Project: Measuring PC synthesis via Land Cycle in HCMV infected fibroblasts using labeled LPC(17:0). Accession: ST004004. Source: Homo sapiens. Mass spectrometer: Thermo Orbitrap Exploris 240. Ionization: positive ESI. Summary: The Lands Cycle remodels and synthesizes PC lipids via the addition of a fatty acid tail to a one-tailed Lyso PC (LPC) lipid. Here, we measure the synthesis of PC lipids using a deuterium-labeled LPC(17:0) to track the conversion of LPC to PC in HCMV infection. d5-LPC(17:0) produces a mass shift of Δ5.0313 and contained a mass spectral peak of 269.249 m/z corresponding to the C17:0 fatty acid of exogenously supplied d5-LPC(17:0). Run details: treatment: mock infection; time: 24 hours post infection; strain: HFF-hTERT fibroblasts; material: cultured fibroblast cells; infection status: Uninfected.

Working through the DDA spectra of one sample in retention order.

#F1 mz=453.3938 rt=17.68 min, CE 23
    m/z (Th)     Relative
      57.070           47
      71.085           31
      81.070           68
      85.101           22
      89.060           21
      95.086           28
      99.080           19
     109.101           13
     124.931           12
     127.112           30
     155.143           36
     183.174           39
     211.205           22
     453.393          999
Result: Composition C28H53O4+; not identified further. May be an in-source fragment. (p = 0.94).
Assigned peaks: 453.393: C28H53O4+ precursor | 211.205: C14H27O+ | 183.174: C12H23O+ | 155.143: C10H19O+ | 127.112: C8H15O+ | 109.101: C8H13+ | 99.080: C6H11O+ | 95.086: C7H11+ | 85.101: C6H13+ | 81.070: C6H9+ | 71.085: C5H11+ | 57.070: C4H9+

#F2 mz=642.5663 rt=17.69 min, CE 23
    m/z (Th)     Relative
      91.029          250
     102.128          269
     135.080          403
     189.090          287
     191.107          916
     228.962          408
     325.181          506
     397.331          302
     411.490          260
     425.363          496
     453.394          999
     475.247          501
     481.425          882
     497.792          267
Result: Composition C38H76NO6+; not identified further. Likely class: Glycerolipids. (p = 1.00).
Assigned peaks: 481.425: C30H57O4+ | 453.394: C28H53O4+ | 425.363: C26H49O4+ | 397.331: C24H45O4+ | 191.107: C12H15O2+ | 189.090: C12H13O2+ | 135.080: C9H11O+

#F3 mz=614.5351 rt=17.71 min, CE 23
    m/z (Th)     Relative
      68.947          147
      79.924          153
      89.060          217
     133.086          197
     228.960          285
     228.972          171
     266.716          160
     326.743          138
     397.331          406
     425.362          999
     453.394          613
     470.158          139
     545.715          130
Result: Ion formula probably C36H72NO6+.
Assigned peaks: 453.394: C28H53O4+ | 425.362: C26H49O4+ | 397.331: C24H45O4+

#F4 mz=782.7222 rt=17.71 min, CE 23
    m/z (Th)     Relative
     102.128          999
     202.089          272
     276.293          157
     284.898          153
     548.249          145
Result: Composition C48H96NO6+; not identified further. (p = 0.93)

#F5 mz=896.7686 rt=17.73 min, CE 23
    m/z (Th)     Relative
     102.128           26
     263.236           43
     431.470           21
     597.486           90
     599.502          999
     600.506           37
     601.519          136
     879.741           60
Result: triacylglycerol; TG 54:6; C57H98O6; [M+NH4]+. Sum composition; the individual chains are not resolved.
Assigned peaks: 879.741: C57H99O6+ (loss of NH3) | 601.519: C39H69O4+ | 599.502: C39H67O4+ | 597.486: C39H65O4+ | 263.236: C18H31O+

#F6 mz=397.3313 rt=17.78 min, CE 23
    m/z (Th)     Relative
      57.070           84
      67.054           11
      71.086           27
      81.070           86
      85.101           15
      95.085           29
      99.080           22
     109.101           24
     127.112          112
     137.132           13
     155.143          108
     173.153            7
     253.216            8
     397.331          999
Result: Composition C24H45O4+; not identified further. (p = 0.99).
Assigned peaks: 397.331: C24H45O4+ precursor | 253.216: C16H29O2+ | 173.153: C10H21O2+ | 155.143: C10H19O+ | 137.132: C10H17+ | 127.112: C8H15O+ | 109.101: C8H13+ | 99.080: C6H11O+ | 95.085: C7H11+ | 85.101: C6H13+ | 81.070: C6H9+ | 71.086: C5H11+ | 67.054: C5H7+ | 57.070: C4H9+

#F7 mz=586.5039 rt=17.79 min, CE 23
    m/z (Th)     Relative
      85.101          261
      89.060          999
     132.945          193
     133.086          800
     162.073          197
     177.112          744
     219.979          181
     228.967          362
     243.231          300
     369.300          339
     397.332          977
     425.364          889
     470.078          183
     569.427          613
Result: Ion formula probably C34H68NO6+.
Assigned peaks: 397.332: C24H45O4+ | 369.300: C22H41O4+ | 243.231: C15H31O2+ | 85.101: C6H13+

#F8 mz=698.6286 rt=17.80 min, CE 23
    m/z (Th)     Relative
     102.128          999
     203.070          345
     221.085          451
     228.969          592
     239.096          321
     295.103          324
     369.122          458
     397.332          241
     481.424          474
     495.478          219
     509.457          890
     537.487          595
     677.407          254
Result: Composition C42H84NO6+; not identified further. Likely class: Glycerolipids. (p = 0.99).
Assigned peaks: 537.487: C34H65O4+ | 509.457: C32H61O4+ | 495.478: C32H63O3+ | 481.424: C30H57O4+ | 397.332: C24H45O4+

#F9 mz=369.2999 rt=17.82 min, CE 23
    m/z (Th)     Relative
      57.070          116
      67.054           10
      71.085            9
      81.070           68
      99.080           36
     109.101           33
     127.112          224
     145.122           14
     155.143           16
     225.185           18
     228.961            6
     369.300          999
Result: Composition C22H41O4+; not identified further. Likely class: Fatty Acyls. (p = 1.00).
Assigned peaks: 369.300: C22H41O4+ precursor | 225.185: C14H25O2+ | 155.143: C10H19O+ | 145.122: C8H17O2+ | 127.112: C8H15O+ | 109.101: C8H13+ | 99.080: C6H11O+ | 81.070: C6H9+ | 67.054: C5H7+ | 57.070: C4H9+

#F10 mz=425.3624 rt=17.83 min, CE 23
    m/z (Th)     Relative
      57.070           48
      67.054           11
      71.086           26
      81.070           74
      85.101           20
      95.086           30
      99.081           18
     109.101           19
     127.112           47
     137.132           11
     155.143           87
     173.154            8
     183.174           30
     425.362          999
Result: Composition C26H49O4+; not identified further. May be an in-source fragment. (p = 1.00).
Assigned peaks: 425.362: C26H49O4+ precursor | 183.174: C12H23O+ | 173.154: C10H21O2+ | 155.143: C10H19O+ | 137.132: C10H17+ | 127.112: C8H15O+ | 109.101: C8H13+ | 99.081: C6H11O+ | 95.086: C7H11+ | 85.101: C6H13+ | 81.070: C6H9+ | 71.086: C5H11+ | 67.054: C5H7+ | 57.070: C4H9+

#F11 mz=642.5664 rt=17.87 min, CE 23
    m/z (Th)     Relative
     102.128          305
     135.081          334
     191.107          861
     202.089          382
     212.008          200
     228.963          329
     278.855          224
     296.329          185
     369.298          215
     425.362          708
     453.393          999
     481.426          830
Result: Composition C38H76NO6+; not identified further. Likely class: Glycerolipids. (p = 1.00).
Assigned peaks: 481.426: C30H57O4+ | 453.393: C28H53O4+ | 425.362: C26H49O4+ | 191.107: C12H15O2+ | 135.081: C9H11O+

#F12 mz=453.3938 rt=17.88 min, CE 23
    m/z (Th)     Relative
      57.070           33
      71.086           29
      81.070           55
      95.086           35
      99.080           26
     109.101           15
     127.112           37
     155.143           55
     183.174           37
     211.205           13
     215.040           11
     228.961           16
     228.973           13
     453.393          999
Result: Composition C28H53O4+; not identified further. May be an in-source fragment. (p = 0.94).
Assigned peaks: 453.393: C28H53O4+ precursor | 211.205: C14H27O+ | 183.174: C12H23O+ | 155.143: C10H19O+ | 127.112: C8H15O+ | 109.101: C8H13+ | 99.080: C6H11O+ | 95.086: C7H11+ | 81.070: C6H9+ | 71.086: C5H11+ | 57.070: C4H9+

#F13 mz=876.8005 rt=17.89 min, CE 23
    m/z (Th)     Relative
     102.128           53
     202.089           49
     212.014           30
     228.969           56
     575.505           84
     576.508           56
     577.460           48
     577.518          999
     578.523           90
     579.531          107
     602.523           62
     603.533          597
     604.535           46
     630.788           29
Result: Lipid: TG 52:2 (C55H102O6, [M+NH4]+).
Assigned peaks: 603.533: C39H71O4+ | 577.518: C37H69O4+ | 102.128: C6H16N+

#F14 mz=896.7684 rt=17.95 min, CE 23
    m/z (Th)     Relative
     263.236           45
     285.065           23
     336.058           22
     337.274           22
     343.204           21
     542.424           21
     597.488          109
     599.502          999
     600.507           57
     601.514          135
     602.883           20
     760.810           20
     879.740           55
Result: [M+NH4]+ of TG 54:6, C57H98O6 (rule-based lipid annotation). Only the total of carbons and double bonds is known.
Assigned peaks: 599.502: C39H67O4+ | 597.488: C39H65O4+ | 263.236: C18H31O+

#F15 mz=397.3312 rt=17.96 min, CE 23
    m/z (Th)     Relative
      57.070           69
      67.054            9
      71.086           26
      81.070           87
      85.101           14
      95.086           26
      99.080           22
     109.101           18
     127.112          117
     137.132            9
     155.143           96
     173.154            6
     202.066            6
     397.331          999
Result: Composition C24H45O4+; not identified further. Likely class: Fatty Acyls. May be an in-source fragment. (p = 0.99).
Assigned peaks: 397.331: C24H45O4+ precursor | 173.154: C10H21O2+ | 155.143: C10H19O+ | 137.132: C10H17+ | 127.112: C8H15O+ | 109.101: C8H13+ | 99.080: C6H11O+ | 95.086: C7H11+ | 85.101: C6H13+ | 81.070: C6H9+ | 71.086: C5H11+ | 67.054: C5H7+ | 57.070: C4H9+

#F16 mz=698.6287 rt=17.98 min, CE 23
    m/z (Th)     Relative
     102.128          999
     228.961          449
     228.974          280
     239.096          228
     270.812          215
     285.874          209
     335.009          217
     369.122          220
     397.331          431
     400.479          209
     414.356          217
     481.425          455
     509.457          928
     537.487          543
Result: Composition C42H84NO6+; not identified further. Likely class: Glycerolipids. (p = 0.93).
Assigned peaks: 537.487: C34H65O4+ | 509.457: C32H61O4+ | 481.425: C30H57O4+ | 397.331: C24H45O4+

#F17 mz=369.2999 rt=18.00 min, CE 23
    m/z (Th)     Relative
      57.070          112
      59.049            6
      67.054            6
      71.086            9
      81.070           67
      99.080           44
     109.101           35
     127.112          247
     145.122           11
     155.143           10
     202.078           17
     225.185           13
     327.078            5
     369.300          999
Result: Composition C22H41O4+; not identified further. Likely class: Fatty Acyls. May be an in-source fragment. (p = 1.00).
Assigned peaks: 369.300: C22H41O4+ precursor | 225.185: C14H25O2+ | 155.143: C10H19O+ | 145.122: C8H17O2+ | 127.112: C8H15O+ | 109.101: C8H13+ | 99.080: C6H11O+ | 81.070: C6H9+ | 57.070: C4H9+

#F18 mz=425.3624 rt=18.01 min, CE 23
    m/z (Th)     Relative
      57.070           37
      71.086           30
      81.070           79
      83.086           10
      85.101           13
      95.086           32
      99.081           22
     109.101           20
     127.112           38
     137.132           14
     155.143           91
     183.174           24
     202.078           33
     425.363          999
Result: Composition C26H49O4+; not identified further. May be an in-source fragment. (p = 1.00).
Assigned peaks: 425.363: C26H49O4+ precursor | 183.174: C12H23O+ | 155.143: C10H19O+ | 137.132: C10H17+ | 127.112: C8H15O+ | 109.101: C8H13+ | 99.081: C6H11O+ | 95.086: C7H11+ | 85.101: C6H13+ | 83.086: C6H11+ | 81.070: C6H9+ | 71.086: C5H11+ | 57.070: C4H9+

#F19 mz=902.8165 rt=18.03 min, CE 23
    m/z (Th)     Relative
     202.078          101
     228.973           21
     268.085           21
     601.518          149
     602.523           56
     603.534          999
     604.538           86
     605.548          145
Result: triacylglycerol; TG 54:3; C57H104O6; [M+NH4]+. Sum composition; the individual chains are not resolved.
Assigned peaks: 605.548: C39H73O4+ | 603.534: C39H71O4+ | 601.518: C39H69O4+ | 202.078: C16H10+•

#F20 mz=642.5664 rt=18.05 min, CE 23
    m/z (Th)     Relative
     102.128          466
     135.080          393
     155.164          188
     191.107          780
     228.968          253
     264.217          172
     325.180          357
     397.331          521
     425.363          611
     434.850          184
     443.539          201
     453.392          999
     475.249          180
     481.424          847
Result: Composition C38H76NO6+; not identified further. Likely class: Glycerolipids. (p = 1.00).
Assigned peaks: 481.424: C30H57O4+ | 453.392: C28H53O4+ | 425.363: C26H49O4+ | 397.331: C24H45O4+ | 264.217: C13H30NO4+ | 191.107: C12H15O2+ | 135.080: C9H11O+

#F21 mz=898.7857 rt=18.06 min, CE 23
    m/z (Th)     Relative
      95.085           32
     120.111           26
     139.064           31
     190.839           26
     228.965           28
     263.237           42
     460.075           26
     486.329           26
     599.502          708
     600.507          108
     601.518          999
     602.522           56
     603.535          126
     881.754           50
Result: Lipid: TG 54:5 (C57H100O6, [M+NH4]+).
Assigned peaks: 603.535: C39H71O4+ | 601.518: C39H69O4+ | 599.502: C39H67O4+ | 263.237: C18H31O+

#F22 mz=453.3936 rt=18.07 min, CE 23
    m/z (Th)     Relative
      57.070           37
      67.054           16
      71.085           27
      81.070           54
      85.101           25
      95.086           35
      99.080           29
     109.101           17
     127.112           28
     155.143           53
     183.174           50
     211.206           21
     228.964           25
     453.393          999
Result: Composition C28H53O4+; not identified further. May be an in-source fragment. (p = 0.94).
Assigned peaks: 453.393: C28H53O4+ precursor | 211.206: C14H27O+ | 183.174: C12H23O+ | 155.143: C10H19O+ | 127.112: C8H15O+ | 109.101: C8H13+ | 99.080: C6H11O+ | 95.086: C7H11+ | 85.101: C6H13+ | 81.070: C6H9+ | 71.085: C5H11+ | 67.054: C5H7+ | 57.070: C4H9+

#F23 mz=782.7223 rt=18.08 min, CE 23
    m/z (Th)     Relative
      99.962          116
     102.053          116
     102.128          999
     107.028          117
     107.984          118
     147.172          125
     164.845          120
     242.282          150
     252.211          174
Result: Composition C48H96NO6+; not identified further. (p = 0.92)

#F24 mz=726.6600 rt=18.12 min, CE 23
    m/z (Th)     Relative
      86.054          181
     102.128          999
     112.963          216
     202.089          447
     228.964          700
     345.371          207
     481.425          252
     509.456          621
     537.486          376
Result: Composition C44H88NO6+; not identified further. Likely class: Glycerolipids. (p = 1.00).
Assigned peaks: 537.486: C34H65O4+ | 509.456: C32H61O4+ | 481.425: C30H57O4+

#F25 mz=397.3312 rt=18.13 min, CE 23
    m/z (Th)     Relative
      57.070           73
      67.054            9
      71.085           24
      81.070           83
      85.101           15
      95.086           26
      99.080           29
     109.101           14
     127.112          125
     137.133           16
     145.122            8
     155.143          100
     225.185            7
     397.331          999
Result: Composition C24H45O4+; not identified further. Likely class: Fatty Acyls. (p = 0.99).
Assigned peaks: 397.331: C24H45O4+ precursor | 225.185: C14H25O2+ | 155.143: C10H19O+ | 145.122: C8H17O2+ | 137.133: C10H17+ | 127.112: C8H15O+ | 109.101: C8H13+ | 99.080: C6H11O+ | 95.086: C7H11+ | 85.101: C6H13+ | 81.070: C6H9+ | 71.085: C5H11+ | 67.054: C5H7+ | 57.070: C4H9+

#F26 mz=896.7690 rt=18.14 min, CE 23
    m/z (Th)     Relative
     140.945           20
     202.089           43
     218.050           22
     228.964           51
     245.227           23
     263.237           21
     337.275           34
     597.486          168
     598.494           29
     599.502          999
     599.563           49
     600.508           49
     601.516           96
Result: Level 3: TG 54:6 | C57H98O6 | [M+NH4]+.
Assigned peaks: 599.502: C39H67O4+ | 597.486: C39H65O4+

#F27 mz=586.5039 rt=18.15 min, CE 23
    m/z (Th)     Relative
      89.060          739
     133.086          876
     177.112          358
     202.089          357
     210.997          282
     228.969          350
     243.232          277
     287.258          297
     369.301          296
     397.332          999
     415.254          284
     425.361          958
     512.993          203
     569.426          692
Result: Ion formula probably C34H68NO6+.
Assigned peaks: 397.332: C24H45O4+ | 369.301: C22H41O4+ | 287.258: C17H35O3+ | 243.232: C15H31O2+

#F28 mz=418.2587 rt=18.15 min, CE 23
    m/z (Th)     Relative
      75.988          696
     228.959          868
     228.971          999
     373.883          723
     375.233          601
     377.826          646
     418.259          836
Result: No confident match or formula.

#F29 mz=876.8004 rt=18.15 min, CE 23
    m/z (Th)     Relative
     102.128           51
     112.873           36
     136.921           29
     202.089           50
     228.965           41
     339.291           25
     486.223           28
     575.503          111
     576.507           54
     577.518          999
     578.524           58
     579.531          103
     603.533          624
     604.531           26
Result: triacylglycerol; TG 52:2; C55H102O6; [M+NH4]+. Sum composition; the individual chains are not resolved.
Assigned peaks: 603.533: C39H71O4+ | 577.518: C37H69O4+ | 575.503: C37H67O4+ | 102.128: C6H16N+

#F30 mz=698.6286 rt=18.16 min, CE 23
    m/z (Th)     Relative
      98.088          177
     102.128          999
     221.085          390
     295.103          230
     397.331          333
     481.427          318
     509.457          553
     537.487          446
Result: Composition C42H84NO6+; not identified further. Likely class: Glycerolipids. (p = 0.99).
Assigned peaks: 537.487: C34H65O4+ | 509.457: C32H61O4+ | 397.331: C24H45O4+

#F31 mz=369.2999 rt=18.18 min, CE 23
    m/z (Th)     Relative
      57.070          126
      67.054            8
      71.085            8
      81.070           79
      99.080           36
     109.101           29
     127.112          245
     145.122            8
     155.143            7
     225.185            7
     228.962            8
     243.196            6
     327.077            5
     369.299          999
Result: Composition C22H41O4+; not identified further. Likely class: Fatty Acyls. May be an in-source fragment. (p = 1.00).
Assigned peaks: 369.299: C22H41O4+ precursor | 127.112: C8H15O+ | 109.101: C8H13+ | 99.080: C6H11O+ | 81.070: C6H9+ | 57.070: C4H9+

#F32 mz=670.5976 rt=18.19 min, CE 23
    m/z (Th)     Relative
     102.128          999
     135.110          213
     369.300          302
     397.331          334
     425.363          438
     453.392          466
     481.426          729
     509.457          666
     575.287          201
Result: Composition C40H80NO6+; not identified further. Likely class: Glycerolipids. (p = 0.99).
Assigned peaks: 509.457: C32H61O4+ | 481.426: C30H57O4+ | 425.363: C26H49O4+ | 397.331: C24H45O4+ | 369.300: C22H41O4+

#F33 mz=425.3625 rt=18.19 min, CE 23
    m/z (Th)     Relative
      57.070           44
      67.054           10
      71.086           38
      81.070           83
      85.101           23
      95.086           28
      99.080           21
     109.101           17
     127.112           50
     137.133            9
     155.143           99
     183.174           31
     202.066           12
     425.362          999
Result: Composition C26H49O4+; not identified further. May be an in-source fragment. (p = 1.00).
Assigned peaks: 425.362: C26H49O4+ precursor | 183.174: C12H23O+ | 155.143: C10H19O+ | 137.133: C10H17+ | 127.112: C8H15O+ | 109.101: C8H13+ | 99.080: C6H11O+ | 95.086: C7H11+ | 85.101: C6H13+ | 81.070: C6H9+ | 71.086: C5H11+ | 67.054: C5H7+ | 57.070: C4H9+
